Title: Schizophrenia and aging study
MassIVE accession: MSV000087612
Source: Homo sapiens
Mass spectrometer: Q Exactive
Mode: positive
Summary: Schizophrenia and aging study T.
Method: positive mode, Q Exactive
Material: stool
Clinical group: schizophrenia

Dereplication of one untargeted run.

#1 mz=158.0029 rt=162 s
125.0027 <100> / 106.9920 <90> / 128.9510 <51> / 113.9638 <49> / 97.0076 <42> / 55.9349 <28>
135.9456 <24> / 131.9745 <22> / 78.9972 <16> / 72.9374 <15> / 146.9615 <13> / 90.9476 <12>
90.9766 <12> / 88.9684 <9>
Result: Not annotated.

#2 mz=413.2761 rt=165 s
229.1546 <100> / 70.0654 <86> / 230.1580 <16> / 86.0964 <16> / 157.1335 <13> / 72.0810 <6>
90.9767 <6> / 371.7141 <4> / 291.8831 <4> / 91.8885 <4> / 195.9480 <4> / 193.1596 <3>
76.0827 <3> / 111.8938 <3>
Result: C20H37N4O5+; most likely C20H36N4O5 as [M+H]+. No structure assigned.
Annotated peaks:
- 70.0654 C4H8N+
- 72.0810 C4H10N+
- 86.0964 C5H12N+
- 157.1335 C8H17N2O+
- 229.1546 C11H21N2O3+

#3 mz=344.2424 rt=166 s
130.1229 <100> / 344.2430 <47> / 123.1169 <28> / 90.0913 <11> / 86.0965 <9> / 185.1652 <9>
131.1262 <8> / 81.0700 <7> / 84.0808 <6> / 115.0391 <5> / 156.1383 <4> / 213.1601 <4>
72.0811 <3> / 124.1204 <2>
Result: C18H34NO5+; most likely C18H33NO5 as [M+H]+. No structure assigned.
Annotated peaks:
- 81.0700 C6H9+
- 84.0808 C5H10N+
- 86.0965 C5H12N+
- 90.0913 C4H12NO+
- 115.0391 C5H7O3+
- 123.1169 C9H15+
- 130.1229 C7H16NO+
- 344.2430 C18H34NO5+ precursor

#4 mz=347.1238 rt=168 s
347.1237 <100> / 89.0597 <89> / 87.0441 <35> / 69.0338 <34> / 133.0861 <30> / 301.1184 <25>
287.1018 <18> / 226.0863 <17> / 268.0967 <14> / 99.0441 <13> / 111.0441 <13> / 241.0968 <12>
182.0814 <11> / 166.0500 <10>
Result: C17H19N2O6+; most likely C17H18N2O6 as [M+H]+. No structure assigned.
Annotated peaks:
- 69.0338 C4H5O+
- 87.0441 C4H7O2+
- 89.0597 C4H9O2+
- 99.0441 C5H7O2+
- 111.0441 C6H7O2+
- 133.0861 C6H13O3+
- 166.0500 C8H8NO3+
- 182.0814 C9H12NO3+
- 226.0863 C14H12NO2+
- 241.0968 C14H13N2O2+
- 268.0967 C16H14NO3+ (CH5NO3 lost)
- 287.1018 C15H15N2O4+ (C2H4O2 lost)
- 301.1184 C16H17N2O4+ (CH2O2 lost)
- 347.1237 C17H19N2O6+ precursor
Ranked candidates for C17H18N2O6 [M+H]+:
- O=Cc1cc(CCC(=O)O)c(Cc2[nH]c(C=O)cc2CCC(=O)O)[nH]1, p=0.09
- Miraxanthin V, O=C(O)C1=CC(=CC=NCCc2ccc(O)c(O)c2)CC(C(=O)O)N1, p=0.09
- other, p=0.82

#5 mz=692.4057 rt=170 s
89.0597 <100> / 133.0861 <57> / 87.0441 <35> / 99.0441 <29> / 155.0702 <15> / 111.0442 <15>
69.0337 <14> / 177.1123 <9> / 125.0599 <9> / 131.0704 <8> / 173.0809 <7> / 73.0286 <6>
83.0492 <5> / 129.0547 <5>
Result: C30H62NO16+; most likely C30H58O16 as [M+NH4]+. No structure assigned.
Annotated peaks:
- 69.0337 C4H5O+
- 73.0286 C3H5O2+
- 83.0492 C5H7O+
- 87.0441 C4H7O2+
- 89.0597 C4H9O2+
- 99.0441 C5H7O2+
- 111.0442 C6H7O2+
- 125.0599 C7H9O2+
- 129.0547 C6H9O3+
- 131.0704 C6H11O3+
- 133.0861 C6H13O3+
- 155.0702 C8H11O3+
- 173.0809 C8H13O4+
- 177.1123 C8H17O4+

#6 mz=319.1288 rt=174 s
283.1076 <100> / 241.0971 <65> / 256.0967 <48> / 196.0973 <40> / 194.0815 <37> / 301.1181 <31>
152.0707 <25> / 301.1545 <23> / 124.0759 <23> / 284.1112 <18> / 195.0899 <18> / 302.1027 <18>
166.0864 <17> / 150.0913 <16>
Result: C16H19N2O5+; most likely C16H18N2O5 as [M+H]+. No structure assigned.
Annotated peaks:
- 124.0759 C7H10NO+
- 150.0913 C9H12NO+
- 152.0707 C8H10NO2+
- 166.0864 C9H12NO2+
- 194.0815 C10H12NO3+
- 195.0899 C10H13NO3+•
- 196.0973 C10H14NO3+
- 241.0971 C14H13N2O2+ (C2H6O3 lost)
- 256.0967 C15H14NO3+ (CH5NO2 lost)
- 283.1076 C16H15N2O3+ (2 H2O lost)
- 301.1181 C16H17N2O4+ (H2O lost)
- 302.1027 C16H16NO5+ (NH3 lost)
Ranked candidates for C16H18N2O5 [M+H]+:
- C=CC1=C(C)C(=O)NC1(O)C=C1NC(=O)C(CCC(=O)O)=C1C, p=0.14
- C=CC1=C(C)C(O)(C=C2NC(=O)C(CCC(=O)O)=C2C)NC1=O, p=0.04
- C=CC1=C(C)C(=O)NC1=CC1(O)NC(=O)C(CCC(=O)O)=C1C, p=0.04
- other, p=0.78

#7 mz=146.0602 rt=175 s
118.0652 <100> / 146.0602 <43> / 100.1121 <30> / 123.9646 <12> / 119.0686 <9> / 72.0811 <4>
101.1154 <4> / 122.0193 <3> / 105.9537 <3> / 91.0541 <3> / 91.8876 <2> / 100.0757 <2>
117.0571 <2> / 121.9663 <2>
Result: Composition C9H8NO+; not identified further. Likely class: Indoles and derivatives.
Annotated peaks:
- 118.0652 C8H8N+ (CO lost)
- 146.0602 C9H8NO+ precursor

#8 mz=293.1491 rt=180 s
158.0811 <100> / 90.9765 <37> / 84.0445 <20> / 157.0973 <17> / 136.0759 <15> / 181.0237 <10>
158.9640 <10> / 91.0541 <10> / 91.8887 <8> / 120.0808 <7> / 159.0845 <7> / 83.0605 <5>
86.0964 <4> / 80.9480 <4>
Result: C15H21N2O4+; most likely C15H20N2O4 as [M+H]+. No structure assigned.
Annotated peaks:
- 83.0605 C4H7N2+
- 84.0445 C4H6NO+
- 86.0964 C5H12N+
- 91.0541 C7H7+
- 120.0808 C8H10N+
- 136.0759 C8H10NO+
- 157.0973 C7H13N2O2+
- 158.0811 C7H12NO3+
- 181.0237 C7H5N2O4+
Ranked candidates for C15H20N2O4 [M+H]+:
- CCOC(=O)C(CCC(N)=O)NC(=O)Cc1ccccc1 (in silico), p=0.20
- other, p=0.80

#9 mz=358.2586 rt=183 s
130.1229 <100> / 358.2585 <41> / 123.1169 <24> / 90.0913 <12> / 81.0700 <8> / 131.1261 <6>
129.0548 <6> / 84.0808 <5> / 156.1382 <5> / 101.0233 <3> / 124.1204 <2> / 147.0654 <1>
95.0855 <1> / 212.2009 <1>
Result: C19H36NO5+; most likely C19H35NO5 as [M+H]+. No structure assigned.
Annotated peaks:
- 81.0700 C6H9+
- 84.0808 C5H10N+
- 90.0913 C4H12NO+
- 123.1169 C9H15+
- 129.0548 C6H9O3+
- 130.1229 C7H16NO+
- 156.1382 C9H18NO+
- 358.2585 C19H36NO5+ precursor

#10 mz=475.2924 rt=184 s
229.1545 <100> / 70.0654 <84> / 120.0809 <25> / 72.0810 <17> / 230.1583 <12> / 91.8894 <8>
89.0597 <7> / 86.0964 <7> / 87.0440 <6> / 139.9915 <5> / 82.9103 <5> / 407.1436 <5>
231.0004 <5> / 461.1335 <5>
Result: C25H39N4O5+; most likely C25H38N4O5 as [M+H]+. No structure assigned. Likely class: Polypeptides.
Annotated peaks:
- 70.0654 C4H8N+
- 72.0810 C4H10N+
- 86.0964 C5H12N+
- 87.0440 C4H7O2+
- 120.0809 C8H10N+
- 229.1545 C11H21N2O3+
Ranked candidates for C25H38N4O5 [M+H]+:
- CCC(C)C(NC(=O)C1CCCN1C(=O)C(Cc1ccccc1)NC(=O)C(N)C(C)C)C(=O)O (in silico), p=0.08
- CC(C)CC(NC(=O)C1CCCN1C(=O)C(Cc1ccccc1)NC(=O)C(N)C(C)C)C(=O)O (in silico), p=0.07
- other, p=0.85

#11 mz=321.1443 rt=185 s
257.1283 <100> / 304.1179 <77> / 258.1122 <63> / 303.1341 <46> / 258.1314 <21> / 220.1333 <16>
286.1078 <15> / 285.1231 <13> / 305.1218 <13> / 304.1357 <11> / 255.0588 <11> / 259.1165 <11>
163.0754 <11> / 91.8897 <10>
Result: Composition C16H21N2O5+; not identified further.
Annotated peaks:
- 163.0754 C10H11O2+
- 220.1333 C13H18NO2+
- 257.1283 C15H17N2O2+ (CH2O2 + H2O lost)
- 258.1122 C15H16NO3+ (CH5NO2 lost)
- 285.1231 C16H17N2O3+ (2 H2O lost)
- 286.1078 C16H16NO4+ (H2O + NH3 lost)
- 303.1341 C16H19N2O4+ (H2O lost)
- 304.1179 C16H18NO5+ (NH3 lost)

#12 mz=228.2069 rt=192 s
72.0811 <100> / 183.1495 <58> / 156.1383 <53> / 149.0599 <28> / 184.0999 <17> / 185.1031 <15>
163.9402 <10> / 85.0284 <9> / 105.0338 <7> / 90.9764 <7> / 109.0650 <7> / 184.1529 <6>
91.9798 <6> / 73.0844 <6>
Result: Composition C12H26N3O+; not identified further.
Annotated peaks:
- 72.0811 C4H10N+
- 105.0338 C7H5O+
- 109.0650 C7H9O+
- 156.1383 C9H18NO+ (C3H8N2 lost)
- 183.1495 C10H19N2O+ (C2H7N lost)
